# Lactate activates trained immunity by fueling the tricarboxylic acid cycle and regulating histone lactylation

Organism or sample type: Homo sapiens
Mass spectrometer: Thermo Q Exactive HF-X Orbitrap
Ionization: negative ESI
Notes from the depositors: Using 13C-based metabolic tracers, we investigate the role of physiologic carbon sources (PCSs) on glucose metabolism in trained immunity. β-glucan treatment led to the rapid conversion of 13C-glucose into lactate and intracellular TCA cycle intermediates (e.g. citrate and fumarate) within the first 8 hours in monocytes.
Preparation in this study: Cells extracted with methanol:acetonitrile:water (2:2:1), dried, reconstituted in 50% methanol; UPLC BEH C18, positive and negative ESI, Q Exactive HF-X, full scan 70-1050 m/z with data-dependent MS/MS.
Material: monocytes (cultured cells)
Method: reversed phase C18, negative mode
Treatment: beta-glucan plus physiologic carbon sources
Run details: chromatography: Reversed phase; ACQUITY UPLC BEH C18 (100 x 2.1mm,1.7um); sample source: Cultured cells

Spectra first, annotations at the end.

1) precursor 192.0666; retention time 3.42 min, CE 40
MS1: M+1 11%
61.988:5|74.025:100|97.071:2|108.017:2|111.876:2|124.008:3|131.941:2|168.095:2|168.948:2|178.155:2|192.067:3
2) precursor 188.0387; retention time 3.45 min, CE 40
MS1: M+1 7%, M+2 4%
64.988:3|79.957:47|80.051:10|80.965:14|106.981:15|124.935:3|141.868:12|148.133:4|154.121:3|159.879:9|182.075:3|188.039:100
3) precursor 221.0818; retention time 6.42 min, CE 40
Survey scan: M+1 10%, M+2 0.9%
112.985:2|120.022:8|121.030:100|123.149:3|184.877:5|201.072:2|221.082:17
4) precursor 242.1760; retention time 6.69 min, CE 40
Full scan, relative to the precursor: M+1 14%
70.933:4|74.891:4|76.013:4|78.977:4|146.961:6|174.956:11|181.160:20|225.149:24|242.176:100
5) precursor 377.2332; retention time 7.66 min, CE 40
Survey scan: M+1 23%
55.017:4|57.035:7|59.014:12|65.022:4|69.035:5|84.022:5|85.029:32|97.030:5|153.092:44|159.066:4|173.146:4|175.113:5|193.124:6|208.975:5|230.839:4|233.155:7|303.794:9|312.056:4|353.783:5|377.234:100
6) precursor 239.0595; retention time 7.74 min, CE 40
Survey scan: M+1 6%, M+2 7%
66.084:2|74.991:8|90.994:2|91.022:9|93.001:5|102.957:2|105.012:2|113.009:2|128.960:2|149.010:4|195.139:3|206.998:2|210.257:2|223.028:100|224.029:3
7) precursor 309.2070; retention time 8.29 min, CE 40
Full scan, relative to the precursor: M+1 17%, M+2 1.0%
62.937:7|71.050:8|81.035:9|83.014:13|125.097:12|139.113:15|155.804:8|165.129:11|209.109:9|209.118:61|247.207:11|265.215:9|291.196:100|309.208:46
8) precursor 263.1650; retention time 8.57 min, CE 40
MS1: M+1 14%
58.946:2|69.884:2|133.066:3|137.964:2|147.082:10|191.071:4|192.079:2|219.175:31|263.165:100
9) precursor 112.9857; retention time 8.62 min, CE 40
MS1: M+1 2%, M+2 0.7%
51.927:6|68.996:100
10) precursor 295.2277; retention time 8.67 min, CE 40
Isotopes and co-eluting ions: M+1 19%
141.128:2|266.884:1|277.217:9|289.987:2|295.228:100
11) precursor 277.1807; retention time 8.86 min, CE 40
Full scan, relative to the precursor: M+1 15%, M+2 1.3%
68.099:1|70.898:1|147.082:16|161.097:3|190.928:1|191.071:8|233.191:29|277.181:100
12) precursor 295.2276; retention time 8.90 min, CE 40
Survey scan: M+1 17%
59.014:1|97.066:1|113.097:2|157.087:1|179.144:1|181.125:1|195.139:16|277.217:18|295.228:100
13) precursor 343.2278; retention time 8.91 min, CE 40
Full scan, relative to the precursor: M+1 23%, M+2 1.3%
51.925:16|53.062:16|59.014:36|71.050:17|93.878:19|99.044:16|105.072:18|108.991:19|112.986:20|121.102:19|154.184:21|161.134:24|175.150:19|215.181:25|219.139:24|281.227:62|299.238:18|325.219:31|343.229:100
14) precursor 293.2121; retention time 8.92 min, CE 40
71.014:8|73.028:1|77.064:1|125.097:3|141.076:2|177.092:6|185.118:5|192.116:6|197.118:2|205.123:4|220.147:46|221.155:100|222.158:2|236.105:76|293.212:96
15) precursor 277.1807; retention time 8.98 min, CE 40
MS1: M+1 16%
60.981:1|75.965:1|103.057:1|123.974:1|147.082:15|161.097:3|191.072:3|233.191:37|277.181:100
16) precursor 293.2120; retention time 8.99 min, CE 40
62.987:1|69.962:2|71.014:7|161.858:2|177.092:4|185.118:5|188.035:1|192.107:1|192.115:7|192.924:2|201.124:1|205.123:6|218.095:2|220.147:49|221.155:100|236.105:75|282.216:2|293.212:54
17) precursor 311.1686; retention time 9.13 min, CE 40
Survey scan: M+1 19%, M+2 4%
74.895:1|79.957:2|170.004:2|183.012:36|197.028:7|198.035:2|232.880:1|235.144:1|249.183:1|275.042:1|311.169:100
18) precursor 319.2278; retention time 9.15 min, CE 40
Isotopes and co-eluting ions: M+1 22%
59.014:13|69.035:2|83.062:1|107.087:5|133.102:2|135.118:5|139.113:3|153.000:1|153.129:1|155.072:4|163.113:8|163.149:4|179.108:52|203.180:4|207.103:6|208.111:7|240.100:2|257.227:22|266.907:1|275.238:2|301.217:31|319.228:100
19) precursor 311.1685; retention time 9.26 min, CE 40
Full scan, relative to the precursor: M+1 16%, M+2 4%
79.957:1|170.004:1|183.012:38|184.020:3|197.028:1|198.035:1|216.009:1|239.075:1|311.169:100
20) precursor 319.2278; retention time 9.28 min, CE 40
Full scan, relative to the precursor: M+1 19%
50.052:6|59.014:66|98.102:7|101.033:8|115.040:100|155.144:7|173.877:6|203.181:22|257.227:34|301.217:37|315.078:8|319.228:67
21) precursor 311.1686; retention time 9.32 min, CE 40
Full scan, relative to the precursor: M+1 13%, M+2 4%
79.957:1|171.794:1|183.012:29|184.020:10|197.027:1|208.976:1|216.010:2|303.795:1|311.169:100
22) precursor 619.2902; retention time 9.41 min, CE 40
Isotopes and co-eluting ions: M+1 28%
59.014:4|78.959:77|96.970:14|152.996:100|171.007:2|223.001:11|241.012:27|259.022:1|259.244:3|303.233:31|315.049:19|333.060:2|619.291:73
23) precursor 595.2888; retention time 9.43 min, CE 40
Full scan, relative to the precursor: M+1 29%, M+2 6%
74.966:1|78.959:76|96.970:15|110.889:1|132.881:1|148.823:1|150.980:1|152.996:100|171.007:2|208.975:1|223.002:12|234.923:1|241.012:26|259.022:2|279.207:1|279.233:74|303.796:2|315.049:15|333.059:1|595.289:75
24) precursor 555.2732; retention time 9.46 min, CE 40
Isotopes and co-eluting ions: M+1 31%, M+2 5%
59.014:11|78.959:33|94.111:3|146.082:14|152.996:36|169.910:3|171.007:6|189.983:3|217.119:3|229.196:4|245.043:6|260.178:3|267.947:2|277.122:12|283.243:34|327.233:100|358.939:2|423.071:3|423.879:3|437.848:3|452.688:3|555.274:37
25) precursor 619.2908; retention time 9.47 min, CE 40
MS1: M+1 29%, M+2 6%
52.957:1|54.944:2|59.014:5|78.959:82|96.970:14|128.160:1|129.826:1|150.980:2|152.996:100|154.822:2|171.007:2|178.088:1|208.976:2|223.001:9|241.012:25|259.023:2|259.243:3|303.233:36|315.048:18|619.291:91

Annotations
1 (192.0666): Ion formula C10H10NO3-; adduct and structure open.
Assigned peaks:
74.025 = C2H4NO2-
192.067 = C10H10NO3- (precursor)
2 (188.0387): Likely formula C7H11NO3S ([M-H]-, ion C7H10NO3S-).
Assigned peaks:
80.051 = C5H6N-
80.965 = HO3S-
106.981 = C2H3O3S- loss of C5H7N
188.039 = C7H10NO3S- (precursor)
Possible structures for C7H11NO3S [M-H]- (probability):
O=S(=O)(O)CCN1C=CC=CC1, p=23%
something else, p=77%
3 (221.0818): Likely formula C12H14O4 ([M-H]-, ion C12H13O4-). Likely class: Benzene and substituted derivatives. Confidence 1.00.
Assigned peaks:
121.030 = C7H5O2-
221.082 = C12H13O4- (precursor)
4 (242.1760): Likely formula C13H25NO3 ([M-H]-, ion C13H24NO3-). Likely class: Fatty Acyls.
Assigned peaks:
181.160 = C12H21O- loss of CH3NO2
225.149 = C13H21O3- loss of NH3
242.176 = C13H24NO3- (precursor)
Possible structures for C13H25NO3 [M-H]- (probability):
13-amino-13-oxotridecanoic acid, NC(=O)CCCCCCCCCCCC(=O)O (in silico), p=18%
something else, p=82%
5 (377.2332): Ion formula C22H33O5-; adduct and structure open. Confidence 0.91.
Assigned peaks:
57.035 = C3H5O-
59.014 = C2H3O2-
69.035 = C4H5O-
85.029 = C4H5O2-
97.030 = C5H5O2-
153.092 = C9H13O2-
159.066 = C7H11O4-
175.113 = C12H15O-
193.124 = C12H17O2-
233.155 = C15H21O2-
377.234 = C22H33O5- (precursor)
6 (239.0595): Level 4: C8H16O6S | [M-H]-.
Assigned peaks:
74.991 = C2H3OS-
91.022 = C3H7OS-
93.001 = C2H5O2S-
149.010 = C4H5O6- loss of C4H10S
223.028 = C7H11O6S- loss of CH4
7 (309.2070): Likely formula C18H30O4 ([M-H]-, ion C18H29O4-). Likely class: Fatty Acyls. Confidence 0.95.
Assigned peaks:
71.050 = C4H7O-
81.035 = C5H5O-
83.014 = C4H3O2-
125.097 = C8H13O-
139.113 = C9H15O-
165.129 = C11H17O-
209.118 = C12H17O3-
247.207 = C17H27O- loss of CH2O3
291.196 = C18H27O3- loss of H2O
309.208 = C18H29O4- (precursor)
8 (263.1650): Likely formula C16H24O3 ([M-H]-, ion C16H23O3-). Likely class: Benzene and substituted derivatives. Confidence 0.98.
Assigned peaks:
133.066 = C9H9O-
147.082 = C10H11O-
191.071 = C11H11O3- loss of C5H12
219.175 = C15H23O- loss of CO2
263.165 = C16H23O3- (precursor)
Possible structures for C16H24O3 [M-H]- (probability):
Cc1cc(C(C)(C)CC(C)(C)C)cc(C(=O)O)c1O, p=13%
something else, p=87%
9 (112.9857): Likely formula C2HF3O2 ([M-H]-, ion C2F3O2-). Likely class: Carboxylic acids and derivatives.
Assigned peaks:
68.996 = CF3- loss of CO2
Possible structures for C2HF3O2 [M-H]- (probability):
Trifluoroacetic acid, O=C(O)C(F)(F)F, p=50%
2,2-difluoro-2-hydroxyacetyl fluoride, O=C(F)C(O)(F)F, p=6%
something else, p=44%
10 (295.2277): Likely formula C18H32O3 ([M-H]-, ion C18H31O3-). Likely class: Fatty Acyls. Confidence 0.98.
Assigned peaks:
141.128 = C9H17O-
277.217 = C18H29O2- loss of H2O
295.228 = C18H31O3- (precursor)
11 (277.1807): Likely formula C17H26O3 ([M-H]-, ion C17H25O3-). Likely class: Benzene and substituted derivatives. Confidence 1.00.
Assigned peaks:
147.082 = C10H11O-
161.097 = C11H13O-
191.071 = C11H11O3- loss of C6H14
233.191 = C16H25O- loss of CO2
277.181 = C17H25O3- (precursor)
12 (295.2276): Ion formula C18H31O3-; adduct and structure open. Likely class: Fatty Acyls. Confidence 1.00.
Assigned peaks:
59.014 = C2H3O2-
113.097 = C7H13O-
157.087 = C8H13O3-
195.139 = C12H19O2-
277.217 = C18H29O2- loss of H2O
295.228 = C18H31O3- (precursor)
13 (343.2278): Likely formula C22H32O3 ([M-H]-, ion C22H31O3-). Confidence 0.73.
Assigned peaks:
59.014 = C2H3O2-
71.050 = C4H7O-
105.072 = C8H9-
121.102 = C9H13-
161.134 = C12H17-
175.150 = C13H19-
215.181 = C16H23-
219.139 = C14H19O2-
281.227 = C21H29- loss of CH2O3
299.238 = C21H31O- loss of CO2
325.219 = C22H29O2- loss of H2O
343.229 = C22H31O3- (precursor)
14 (293.2121): Likely formula C18H30O3 ([M-H]-, ion C18H29O3-). Confidence 0.95.
Assigned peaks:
71.014 = C3H3O2-
177.092 = C11H13O2-
185.118 = C10H17O3-
220.147 = C14H20O2-•
221.155 = C14H21O2- loss of C4H8O
293.212 = C18H29O3- (precursor)
15 (277.1807): Likely formula C17H26O3 ([M-H]-, ion C17H25O3-). Likely class: Benzene and substituted derivatives.
Assigned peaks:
147.082 = C10H11O-
161.097 = C11H13O-
191.072 = C11H11O3- loss of C6H14
233.191 = C16H25O- loss of CO2
277.181 = C17H25O3- (precursor)
16 (293.2120): Likely formula C18H30O3 ([M-H]-, ion C18H29O3-).
Assigned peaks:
71.014 = C3H3O2-
177.092 = C11H13O2-
185.118 = C10H17O3-
205.123 = C13H17O2- loss of C5H12O
220.147 = C14H20O2-•
221.155 = C14H21O2- loss of C4H8O
293.212 = C18H29O3- (precursor)
17 (311.1686): Likely formula C17H28O3S ([M-H]-, ion C17H27O3S-). Likely class: Benzene and substituted derivatives.
Assigned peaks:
183.012 = C8H7O3S-
197.028 = C9H9O3S-
311.169 = C17H27O3S- (precursor)
Possible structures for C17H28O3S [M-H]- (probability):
4-undecan-3-ylbenzenesulfonic acid, CCCCCCCCC(CC)c1ccc(S(=O)(=O)O)cc1, p=13%
4-undecan-6-ylbenzenesulfonic acid, CCCCCC(CCCCC)c1ccc(S(=O)(=O)O)cc1, p=11%
C11-LAS, CCCCCCC(CCCC)c1ccc(S(=O)(=O)O)cc1, p=7%
4-undecan-2-ylbenzenesulfonic acid, CCCCCCCCCC(C)c1ccc(S(=O)(=O)O)cc1, p=7%
something else, p=62%
18 (319.2278): FA 20:4;O, C20H32O3, [M-H]- (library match). The places of the oxygens and of any double bond are not determined. Belongs to fatty acid.
Assigned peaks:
59.014 = C2H3O2-
69.035 = C4H5O-
107.087 = C8H11-
135.118 = C10H15-
139.113 = C9H15O-
153.129 = C10H17O-
163.113 = C11H15O-
179.108 = C11H15O2-
203.180 = C15H23-
207.103 = C12H15O3-
208.111 = C12H16O3-•
257.227 = C19H29- loss of CH2O3
275.238 = C19H31O- loss of CO2
301.217 = C20H29O2- loss of H2O
319.228 = C20H31O3- (precursor)
19 (311.1685): Likely formula C17H28O3S ([M-H]-, ion C17H27O3S-). Likely class: Benzene and substituted derivatives.
Assigned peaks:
183.012 = C8H7O3S-
311.169 = C17H27O3S- (precursor)
Possible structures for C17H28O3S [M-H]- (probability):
4-undecan-3-ylbenzenesulfonic acid, CCCCCCCCC(CC)c1ccc(S(=O)(=O)O)cc1, p=13%
4-undecan-6-ylbenzenesulfonic acid, CCCCCC(CCCCC)c1ccc(S(=O)(=O)O)cc1, p=11%
C11-LAS, CCCCCCC(CCCC)c1ccc(S(=O)(=O)O)cc1, p=7%
4-undecan-2-ylbenzenesulfonic acid, CCCCCCCCCC(C)c1ccc(S(=O)(=O)O)cc1, p=7%
something else, p=62%
20 (319.2278): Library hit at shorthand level: FA 20:4;O | C20H32O3 | [M-H]-. Belongs to fatty acid.
Assigned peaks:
59.014 = C2H3O2-
115.040 = C5H7O3-
203.181 = C15H23-
257.227 = C19H29- loss of CH2O3
301.217 = C20H29O2- loss of H2O
319.228 = C20H31O3- (precursor)
21 (311.1686): Likely formula C17H28O3S ([M-H]-, ion C17H27O3S-). Likely class: Benzene and substituted derivatives.
Assigned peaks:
183.012 = C8H7O3S-
184.020 = C8H8O3S-•
311.169 = C17H27O3S- (precursor)
Possible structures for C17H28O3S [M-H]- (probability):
4-undecan-3-ylbenzenesulfonic acid, CCCCCCCCC(CC)c1ccc(S(=O)(=O)O)cc1, p=13%
4-undecan-6-ylbenzenesulfonic acid, CCCCCC(CCCCC)c1ccc(S(=O)(=O)O)cc1, p=11%
C11-LAS, CCCCCCC(CCCC)c1ccc(S(=O)(=O)O)cc1, p=7%
4-undecan-2-ylbenzenesulfonic acid, CCCCCCCCCC(C)c1ccc(S(=O)(=O)O)cc1, p=7%
something else, p=62%
22 (619.2902): Lipid: LPI 20:4 (C29H49O12P, [M-H]-).
Assigned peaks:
78.959 = O3P-
96.970 = H2O4P-
152.996 = C3H6O5P-
223.001 = C6H8O7P-
241.012 = C6H10O8P-
303.233 = C20H31O2-
315.049 = C9H16O10P-
619.291 = C29H48O12P- (precursor)
23 (595.2888): Level 3: LPI 18:2 | C27H49O12P | [M-H]-.
Assigned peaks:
78.959 = O3P-
96.970 = H2O4P-
152.996 = C3H6O5P-
223.002 = C6H8O7P-
241.012 = C6H10O8P-
279.233 = C18H31O2-
315.049 = C9H16O10P-
595.289 = C27H48O12P- (precursor)
24 (555.2732): [M-H]- of LPG 22:6, C28H45O9P (rule-based lipid annotation).
Assigned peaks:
59.014 = C2H3O2-
78.959 = O3P-
152.996 = C3H6O5P-
171.007 = C3H8O6P-
245.043 = C6H14O8P-
283.243 = C21H31-
327.233 = C22H31O2-
555.274 = C28H44O9P- (precursor)
25 (619.2908): Level 3: LPI 20:4 | C29H49O12P | [M-H]-.
Assigned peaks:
59.014 = C2H3O2-
78.959 = O3P-
96.970 = H2O4P-
152.996 = C3H6O5P-
223.001 = C6H8O7P-
241.012 = C6H10O8P-
303.233 = C20H31O2-
315.048 = C9H16O10P-
619.291 = C29H48O12P- (precursor)
